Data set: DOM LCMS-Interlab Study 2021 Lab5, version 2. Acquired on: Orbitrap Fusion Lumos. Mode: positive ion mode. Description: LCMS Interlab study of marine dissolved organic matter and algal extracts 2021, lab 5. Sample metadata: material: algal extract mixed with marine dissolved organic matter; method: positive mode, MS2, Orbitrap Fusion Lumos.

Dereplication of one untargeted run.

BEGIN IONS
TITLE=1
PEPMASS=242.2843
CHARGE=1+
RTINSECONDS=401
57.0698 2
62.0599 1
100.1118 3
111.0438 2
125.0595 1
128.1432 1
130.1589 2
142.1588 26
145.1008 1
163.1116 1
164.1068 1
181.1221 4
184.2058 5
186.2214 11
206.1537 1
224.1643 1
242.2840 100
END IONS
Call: [M]+ of C16H36N: Tetrabutylammonium, CCCC[N+](CCCC)(CCCC)CCCC. Likely class: Organonitrogen compounds.
Possible structures for C16H36N [M]+ (probability): Tetrabutylammonium, CCCC[N+](CCCC)(CCCC)CCCC (0.94); something else (0.06)
Peak formulas, by exact mass: 57.0698 C4H9+ loss of C12H27N; 100.1118 C6H14N+ loss of C10H22; 130.1589 C8H20N+ loss of C8H16; 142.1588 C9H20N+ loss of C7H16; 184.2058 C12H26N+ loss of C4H10; 186.2214 C12H28N+ loss of C4H8; 242.2840 C16H36N+ precursor

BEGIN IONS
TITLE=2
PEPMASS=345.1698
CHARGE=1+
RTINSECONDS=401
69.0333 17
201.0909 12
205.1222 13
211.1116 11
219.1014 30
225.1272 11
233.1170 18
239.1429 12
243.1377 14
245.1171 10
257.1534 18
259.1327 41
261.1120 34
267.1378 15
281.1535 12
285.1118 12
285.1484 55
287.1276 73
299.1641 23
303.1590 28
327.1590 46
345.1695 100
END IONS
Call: The ion is C20H25O5+.
Peak formulas, by exact mass: 69.0333 C4H5O+; 201.0909 C13H13O2+ loss of C7H12O3; 205.1222 C13H17O2+ loss of C7H8O3; 211.1116 C15H15O+ loss of C5H10O4; 219.1014 C13H15O3+ loss of C7H10O2; 225.1272 C16H17O+ loss of C4H8O4; 233.1170 C14H17O3+ loss of C6H8O2; 239.1429 C17H19O+ loss of C3H6O4; 243.1377 C16H19O2+ loss of C4H6O3; 245.1171 C15H17O3+ loss of C5H8O2; 257.1534 C17H21O2+ loss of C3H4O3; 259.1327 C16H19O3+ loss of C4H6O2; 261.1120 C15H17O4+ loss of C5H8O; 267.1378 C18H19O2+ loss of C2H6O3; 281.1535 C19H21O2+ loss of CH2O2 + H2O; 285.1118 C17H17O4+ loss of C3H8O; 285.1484 C18H21O3+ loss of C2H4O2; 287.1276 C17H19O4+ loss of C3H6O; 299.1641 C19H23O3+ loss of CH2O2; 303.1590 C18H23O4+ loss of C2H2O; 327.1590 C20H23O4+ loss of H2O; 345.1695 C20H25O5+ precursor

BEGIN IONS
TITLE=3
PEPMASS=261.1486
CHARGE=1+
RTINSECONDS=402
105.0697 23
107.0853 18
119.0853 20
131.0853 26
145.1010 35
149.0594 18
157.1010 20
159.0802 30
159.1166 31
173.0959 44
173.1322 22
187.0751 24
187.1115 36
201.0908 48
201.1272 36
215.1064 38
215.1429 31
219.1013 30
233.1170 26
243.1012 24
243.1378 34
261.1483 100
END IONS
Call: The ion is C16H21O3+.
Peak formulas, by exact mass: 105.0697 C8H9+ loss of C8H12O3; 107.0853 C8H11+ loss of C8H10O3; 119.0853 C9H11+ loss of C7H10O3; 131.0853 C10H11+ loss of C6H10O3; 145.1010 C11H13+ loss of C5H8O3; 149.0594 C9H9O2+ loss of C7H12O; 157.1010 C12H13+ loss of C4H8O3; 159.0802 C11H11O+ loss of C5H10O2; 159.1166 C12H15+ loss of C4H6O3; 173.0959 C12H13O+ loss of C4H8O2; 173.1322 C13H17+ loss of C3H4O3; 187.0751 C12H11O2+ loss of C4H10O; 187.1115 C13H15O+ loss of C3H6O2; 201.0908 C13H13O2+ loss of C3H8O; 201.1272 C14H17O+ loss of C2H4O2; 215.1064 C14H15O2+ loss of C2H6O; 215.1429 C15H19O+ loss of CH2O2; 219.1013 C13H15O3+ loss of C3H6; 233.1170 C14H17O3+ loss of C2H4; 243.1378 C16H19O2+ loss of H2O; 261.1483 C16H21O3+ precursor

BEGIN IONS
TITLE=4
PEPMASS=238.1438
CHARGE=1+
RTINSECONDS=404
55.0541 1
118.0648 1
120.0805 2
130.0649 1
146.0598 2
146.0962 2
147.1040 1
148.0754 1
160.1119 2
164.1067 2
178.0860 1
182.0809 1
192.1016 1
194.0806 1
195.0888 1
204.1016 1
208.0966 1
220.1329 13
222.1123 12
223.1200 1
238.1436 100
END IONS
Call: Ion C13H20NO3+, likely [M+H]+ of C13H19NO3; structure open.
Peak formulas, by exact mass: 55.0541 C4H7+ loss of C9H13NO3; 118.0648 C8H8N+ loss of C5H12O3; 120.0805 C8H10N+ loss of C5H10O3; 130.0649 C9H8N+ loss of C4H12O3; 146.0962 C10H12N+ loss of C3H8O3; 148.0754 C9H10NO+ loss of C4H10O2; 160.1119 C11H14N+ loss of C2H6O3; 164.1067 C10H14NO+ loss of C3H6O2; 178.0860 C10H12NO2+ loss of C3H8O; 182.0809 C9H12NO3+ loss of C4H8; 192.1016 C11H14NO2+ loss of C2H6O; 194.0806 C10H12NO3+ loss of C3H8; 204.1016 C12H14NO2+ loss of CH6O; 208.0966 C11H14NO3+ loss of C2H6; 220.1329 C13H18NO2+ loss of H2O; 222.1123 C12H16NO3+ loss of CH4; 238.1436 C13H20NO3+ precursor

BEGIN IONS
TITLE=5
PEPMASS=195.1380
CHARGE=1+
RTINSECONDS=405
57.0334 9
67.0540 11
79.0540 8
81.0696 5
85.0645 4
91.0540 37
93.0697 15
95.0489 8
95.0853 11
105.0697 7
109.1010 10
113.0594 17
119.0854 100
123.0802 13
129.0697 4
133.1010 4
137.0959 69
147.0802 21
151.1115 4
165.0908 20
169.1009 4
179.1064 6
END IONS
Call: The ion is C12H19O2+.
Peak formulas, by exact mass: 57.0334 C3H5O+ loss of C9H14O; 67.0540 C5H7+ loss of C7H12O2; 79.0540 C6H7+ loss of C6H12O2; 81.0696 C6H9+ loss of C6H10O2; 85.0645 C5H9O+ loss of C7H10O; 91.0540 C7H7+ loss of C5H12O2; 93.0697 C7H9+ loss of C5H10O2; 95.0489 C6H7O+ loss of C6H12O; 95.0853 C7H11+ loss of C5H8O2; 105.0697 C8H9+ loss of C4H10O2; 109.1010 C8H13+ loss of C4H6O2; 113.0594 C6H9O2+ loss of C6H10; 119.0854 C9H11+ loss of C3H8O2; 123.0802 C8H11O+ loss of C4H8O; 133.1010 C10H13+ loss of C2H6O2; 137.0959 C9H13O+ loss of C3H6O; 147.0802 C10H11O+ loss of C2H8O; 151.1115 C10H15O+ loss of C2H4O; 165.0908 C10H13O2+ loss of C2H6; 179.1064 C11H15O2+ loss of CH4

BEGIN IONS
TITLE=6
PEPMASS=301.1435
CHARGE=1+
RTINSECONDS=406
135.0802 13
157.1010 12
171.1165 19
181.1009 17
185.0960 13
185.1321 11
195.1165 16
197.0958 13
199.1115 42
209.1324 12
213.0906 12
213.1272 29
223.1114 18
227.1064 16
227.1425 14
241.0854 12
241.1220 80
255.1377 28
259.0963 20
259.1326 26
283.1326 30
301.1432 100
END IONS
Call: The ion is C18H21O4+.
Peak formulas, by exact mass: 135.0802 C9H11O+ loss of C9H10O3; 157.1010 C12H13+ loss of C6H8O4; 171.1165 C13H15+ loss of C5H6O4; 181.1009 C14H13+ loss of C4H8O4; 185.0960 C13H13O+ loss of C5H8O3; 185.1321 C14H17+ loss of C4H4O4; 195.1165 C15H15+ loss of C3H6O4; 197.0958 C14H13O+ loss of C4H8O3; 199.1115 C14H15O+ loss of C4H6O3; 209.1324 C16H17+ loss of C2H4O4; 213.0906 C14H13O2+ loss of C4H8O2; 213.1272 C15H17O+ loss of C3H4O3; 223.1114 C16H15O+ loss of C2H6O3; 227.1064 C15H15O2+ loss of C3H6O2; 227.1425 C16H19O+ loss of C2H2O3; 241.0854 C15H13O3+ loss of C3H8O; 241.1220 C16H17O2+ loss of C2H4O2; 255.1377 C17H19O2+ loss of CH2O2; 259.0963 C15H15O4+ loss of C3H6; 259.1326 C16H19O3+ loss of C2H2O; 283.1326 C18H19O3+ loss of H2O; 301.1432 C18H21O4+ precursor

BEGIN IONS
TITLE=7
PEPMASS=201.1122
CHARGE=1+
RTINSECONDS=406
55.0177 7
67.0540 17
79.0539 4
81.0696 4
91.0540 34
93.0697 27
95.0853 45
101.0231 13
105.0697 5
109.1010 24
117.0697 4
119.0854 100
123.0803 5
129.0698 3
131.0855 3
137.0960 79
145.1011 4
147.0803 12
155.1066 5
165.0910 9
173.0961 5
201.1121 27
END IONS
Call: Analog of Azelaic acid (O=C(O)CCCCCCCC(=O)O); mass difference +12.0000, +C. 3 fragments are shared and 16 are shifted. So [M+H]+ of C10H16O4. Treat the relationship as a lead only.
Peak formulas, by exact mass: 55.0177 C3H3O+ loss of C7H14O3; 67.0540 C5H7+ loss of C5H10O4; 79.0539 C6H7+ loss of C4H10O4; 81.0696 C6H9+ loss of C4H8O4; 91.0540 C7H7+ loss of C3H10O4; 93.0697 C7H9+ loss of C3H8O4; 95.0853 C7H11+ loss of C3H6O4; 105.0697 C8H9+ loss of C2H8O4; 109.1010 C8H13+ loss of C2H4O4; 117.0697 C9H9+ loss of CH8O4; 119.0854 C9H11+ loss of CH6O4; 123.0803 C8H11O+ loss of C2H6O3; 129.0698 C10H9+ loss of H8O4; 137.0960 C9H13O+ loss of CH2O2 + H2O; 147.0803 C10H11O+ loss of 3 H2O; 155.1066 C9H15O2+ loss of CH2O2; 165.0910 C10H13O2+ loss of 2 H2O; 201.1121 C10H17O4+ precursor

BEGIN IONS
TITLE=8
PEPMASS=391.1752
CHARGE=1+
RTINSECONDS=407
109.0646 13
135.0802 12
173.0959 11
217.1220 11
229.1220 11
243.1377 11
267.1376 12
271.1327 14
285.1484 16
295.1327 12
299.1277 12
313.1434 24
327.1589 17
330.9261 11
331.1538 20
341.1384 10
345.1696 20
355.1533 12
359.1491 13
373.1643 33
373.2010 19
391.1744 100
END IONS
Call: Ion C21H27O7+, likely [M+H]+ of C21H26O7; structure open.
Peak formulas, by exact mass: 109.0646 C7H9O+; 135.0802 C9H11O+; 173.0959 C12H13O+; 217.1220 C14H17O2+ loss of C7H10O5; 229.1220 C15H17O2+ loss of C6H10O5; 243.1377 C16H19O2+ loss of C5H8O5; 267.1376 C18H19O2+ loss of C3H8O5; 271.1327 C17H19O3+ loss of C4H8O4; 285.1484 C18H21O3+ loss of C3H6O4; 295.1327 C19H19O3+ loss of C2H8O4; 299.1277 C18H19O4+ loss of C3H8O3; 313.1434 C19H21O4+ loss of C2H6O3; 327.1589 C20H23O4+ loss of CH2O2 + H2O; 331.1538 C19H23O5+ loss of C2H4O2; 341.1384 C20H21O5+ loss of CH6O2; 345.1696 C20H25O5+ loss of CH2O2; 355.1533 C21H23O5+ loss of 2 H2O; 359.1491 C20H23O6+ loss of CH4O; 373.1643 C21H25O6+ loss of H2O; 391.1744 C21H27O7+ precursor
